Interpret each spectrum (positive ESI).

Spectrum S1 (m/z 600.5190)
(151.095 217)
(301.142 999)
(337.210 172)
(355.284 62) C21H39O4+
(383.313 239) C23H43O4+
(411.349 59) C25H47O4+
(415.258 39)
(439.376 140) C27H51O4+
(515.416 73)
(532.315 41)
(532.443 35)
(532.523 158)
(532.547 66)
(600.521 324) C35H70NO6+ precursor
Assignment: Lipid: TG 32:0 (C35H66O6, [M+NH4]+). Elutes at 7.7 min.

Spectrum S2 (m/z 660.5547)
(201.163 77) C15H21+
(267.210 132) C20H27+
(279.114 69)
(285.221 183) C20H29O+
(301.140 82)
(341.305 916) C21H41O3+
(359.258 184) C23H35O3+
(383.318 58)
(600.519 95)
(605.315 412)
(605.476 117)
(625.519 213) C41H69O4+ (loss of H2O + NH3)
(643.527 353) C41H71O5+ (loss of NH3)
(660.555 999) C41H74NO5+ precursor
Assignment: Head-group and chain ions give diacylglycerol: DG 18:0_20:5, C41H70O5, [M+NH4]+. Elutes at 7.7 min.

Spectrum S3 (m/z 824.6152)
(341.306 69) C21H41O3+
(365.304 369) C23H41O3+
(392.293 146)
(615.573 116)
(627.538 112) C44H69NO+•
(643.522 51) C41H72O3P+
(660.557 157) C41H74NO5+
(683.596 308) C45H79O4+
(697.481 40) C39H70O8P+
(721.508 742)
(756.520 44)
(756.585 999) C43H83NO7P+ (loss of C4H4O)
(768.549 68) C43H79NO8P+ (loss of C4H8)
(824.619 660) C47H87NO8P+ precursor
Assignment: Level 3: PE 42:4 | C47H86NO8P | [M+H]+. Elutes at 7.7 min.

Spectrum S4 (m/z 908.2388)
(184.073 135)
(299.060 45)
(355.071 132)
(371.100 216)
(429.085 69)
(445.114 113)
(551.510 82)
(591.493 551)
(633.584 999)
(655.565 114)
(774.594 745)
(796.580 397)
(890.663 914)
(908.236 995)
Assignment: No annotation. Elutes at 7.8 min.

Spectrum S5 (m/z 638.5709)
(262.253 276) C18H32N+
(313.273 78) C19H37O3+
(337.274 494) C21H37O3+
(339.289 102) C21H39O3+
(341.305 582) C21H41O3+
(365.305 67) C23H41O3+
(602.589 476)
(603.534 999) C39H71O4+ (loss of H2O + NH3)
(610.597 50)
(620.599 92)
(621.543 67) C39H73O5+ (loss of NH3)
(628.521 54)
(628.602 578)
(638.571 745) C39H76NO5+ precursor
Assignment: Composition C39H76NO5+; not identified further. Likely class: Glycerolipids. Elutes at 8.1 min.

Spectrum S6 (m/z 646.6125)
(250.253 24)
(262.253 291) C18H32N+
(264.268 70) C18H34N+
(280.264 45) C18H34NO+
(287.237 20)
(337.275 87)
(341.306 136) C21H41O3+
(342.306 36)
(602.586 55) C40H76NO2+ (loss of C2H4O)
(603.536 245)
(610.590 100) C42H76NO+ (loss of 2 H2O)
(628.603 999) C42H78NO2+ (loss of H2O)
(638.575 125)
(646.605 281) C42H80NO3+ precursor
Assignment: Composition C42H80NO3+; not identified further. Likely class: Sphingolipids. Elutes at 8.1 min.

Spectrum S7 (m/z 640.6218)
(264.265 42)
(279.093 32)
(282.283 62)
(300.290 55) C18H38NO2+
(324.329 34)
(352.261 36)
(352.353 73)
(366.262 159)
(589.466 30)
(589.520 124)
(595.591 66)
(595.632 29)
(622.614 380) C40H80NO3+ (loss of H2O)
(640.623 999) C40H82NO4+ precursor
Assignment: C40H82NO4+; most likely C40H81NO4 as [M+H]+. No structure assigned. Elutes at 8.2 min.

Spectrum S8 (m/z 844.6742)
(184.073 518) C5H15NO4P+
(355.286 16)
(383.313 26)
(411.348 44)
(467.411 27)
(611.580 10)
(627.277 16)
(628.527 21)
(628.549 38)
(628.576 14)
(669.541 172) C36H78O8P+
(732.216 11)
(734.564 999)
(844.672 543) C48H95NO8P+ precursor
Assignment: [M+H]+ of PC 40:1, C48H94NO8P (rule-based lipid annotation). Elutes at 8.2 min.

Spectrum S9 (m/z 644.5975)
(252.268 14) C17H34N+
(264.268 152) C18H34N+
(282.279 24) C18H36NO+
(292.300 8)
(574.593 8)
(586.588 32)
(604.603 277) C40H78NO2+ (loss of HNaO)
(605.554 7)
(605.604 9)
(622.612 51)
(642.543 6)
(644.593 999) C40H79NNaO3+ precursor
Assignment: C40H79NNaO3+; most likely C40H79NO3 as [M+Na]+. No structure assigned. Likely class: Sphingolipids. Elutes at 8.4 min.

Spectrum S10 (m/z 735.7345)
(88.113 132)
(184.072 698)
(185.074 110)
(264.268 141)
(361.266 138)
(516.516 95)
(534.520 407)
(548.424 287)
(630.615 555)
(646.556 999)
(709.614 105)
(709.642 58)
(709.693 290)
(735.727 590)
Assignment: No annotation. Elutes at 8.5 min.

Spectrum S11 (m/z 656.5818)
(264.268 148) C18H34N+
(369.302 44)
(383.316 246) C23H43O4+
(409.282 60)
(411.348 155) C25H47O4+
(426.306 98)
(439.380 381)
(467.409 93) C29H55O4+
(495.440 168) C31H59O4+
(523.474 78)
(600.598 31)
(618.618 424)
(636.627 149)
(656.575 999) C39H78NO6+ precursor
Assignment: Level 4: C39H78NO6+. Elutes at 8.7 min.

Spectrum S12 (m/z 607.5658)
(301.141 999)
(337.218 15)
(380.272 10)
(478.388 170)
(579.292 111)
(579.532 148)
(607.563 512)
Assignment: Unknown. Elutes at 8.8 min.

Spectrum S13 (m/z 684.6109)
(301.141 182)
(321.193 15)
(338.221 98)
(338.343 97) C22H44NO+
(383.316 262) C23H43O4+
(411.347 237) C25H47O4+
(439.378 159) C27H51O4+
(467.410 233) C29H55O4+
(495.440 39) C31H59O4+
(523.467 105)
(551.503 131) C35H67O4+
(579.535 44) C37H71O4+
(607.565 36) C39H75O4+ (loss of C2H7NO2)
(684.617 999) C41H82NO6+ precursor
Assignment: Composition C41H82NO6+; not identified further. Likely class: Glycerolipids. Elutes at 9.1 min.

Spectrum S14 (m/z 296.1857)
(121.028 30)
(149.023 999) C8H5O3+
(205.085 155)
(279.159 129) C16H23O4+ (loss of NH3)
Assignment: Dibutyl phthalate, CCCCOC(=O)c1ccccc1C(=O)OCCCC or a close isomer (C16H22O4, [M+NH4]+). Likely class: Benzene and substituted derivatives. Elutes at 9.2 min.
Possible structures for C16H22O4 [M+NH4]+ (probability): Dibutyl phthalate, CCCCOC(=O)c1ccccc1C(=O)OCCCC: 90% | Diisobutyl phthalate, CC(C)COC(=O)c1ccccc1C(=O)OCC(C)C: 3% | other: 7%

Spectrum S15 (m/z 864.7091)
(189.165 12)
(293.229 13)
(311.238 18)
(313.275 44) C19H37O3+
(519.442 189)
(591.440 39) C39H59O4+
(591.499 25) C37H67O5+
(623.501 144) C41H67O4+
(679.571 12)
(806.574 27)
(829.815 10)
(847.716 45)
(847.817 10)
(864.708 999) C55H94NO6+ precursor
Assignment: Composition C55H94NO6+; not identified further. Likely class: Glycerolipids. Elutes at 9.6 min.

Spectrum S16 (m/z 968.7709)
(293.226 23) C22H29+
(311.237 38) C22H31O+
(313.273 37) C19H37O3+
(385.273 11)
(621.496 13)
(623.501 574) C41H67O4+
(625.516 16)
(695.503 120) C47H67O4+
(885.675 38)
(886.672 10)
(918.763 20)
(951.745 91) C63H99O6+ (loss of NH3)
(965.679 22)
(968.769 999) C63H102NO6+ precursor
Assignment: triacylglycerol; TG 60:12; C63H98O6; [M+NH4]+. Elutes at 9.9 min.

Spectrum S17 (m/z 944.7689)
(203.179 11) C15H23+
(269.225 11) C20H29+
(287.235 9) C20H31O+
(313.273 29) C19H37O3+
(599.502 138) C39H67O4+
(623.503 100) C41H67O4+
(671.504 36) C45H67O4+
(721.489 19)
(742.009 14)
(760.584 86) C49H78NO5+
(873.691 111) C57H93O6+ (loss of C4H9N)
(874.207 35)
(927.741 31) C61H99O6+ (loss of NH3)
(944.769 999) C61H102NO6+ precursor
Assignment: Composition C61H102NO6+; not identified further. Elutes at 10.0 min.

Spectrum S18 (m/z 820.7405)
(313.274 15) C19H37O3+
(380.279 77) C22H38NO4+
(521.456 68) C33H61O4+
(523.471 105) C33H63O4+
(535.476 13)
(547.466 242)
(549.486 262) C35H65O4+
(551.502 37) C35H67O4+
(575.501 102) C37H67O4+
(577.515 51) C37H69O4+
(743.617 12)
(762.590 15)
(803.681 27)
(820.738 999) C51H98NO6+ precursor
Assignment: Composition C51H98NO6+; not identified further. Elutes at 10.1 min.

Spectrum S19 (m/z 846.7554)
(523.472 38) C33H63O4+
(535.473 28) C34H63O4+
(537.487 37) C34H65O4+
(547.472 44) C35H63O4+
(549.485 120) C35H65O4+
(551.504 123) C35H67O4+
(573.485 264) C37H65O4+
(575.502 127) C37H67O4+
(577.521 17) C37H69O4+
(601.520 41) C39H69O4+
(808.580 50)
(808.736 174) C50H98NO6+ (loss of C3H2)
(829.729 48) C53H97O6+ (loss of NH3)
(846.756 999) C53H100NO6+ precursor
Assignment: Composition C53H100NO6+; not identified further. Likely class: Glycerolipids. Elutes at 10.2 min.

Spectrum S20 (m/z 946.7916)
(573.483 21)
(601.520 137) C39H69O4+
(623.502 37) C41H67O4+
(625.523 27)
(627.535 24)
(645.494 12)
(673.522 29)
(816.668 32)
(818.642 32)
(834.673 24)
(846.753 104) C53H100NO6+
(851.710 857) C55H95O6+ (loss of C6H9N)
(929.765 29)
(946.786 999) C61H104NO6+ precursor
Assignment: Ion formula probably C61H104NO6+. Elutes at 10.2 min.

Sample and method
Species: Mus musculus
Sample metadata: sex: female; method: QTOF positive mode; time: 1 year old; material: retinal tissue
Study: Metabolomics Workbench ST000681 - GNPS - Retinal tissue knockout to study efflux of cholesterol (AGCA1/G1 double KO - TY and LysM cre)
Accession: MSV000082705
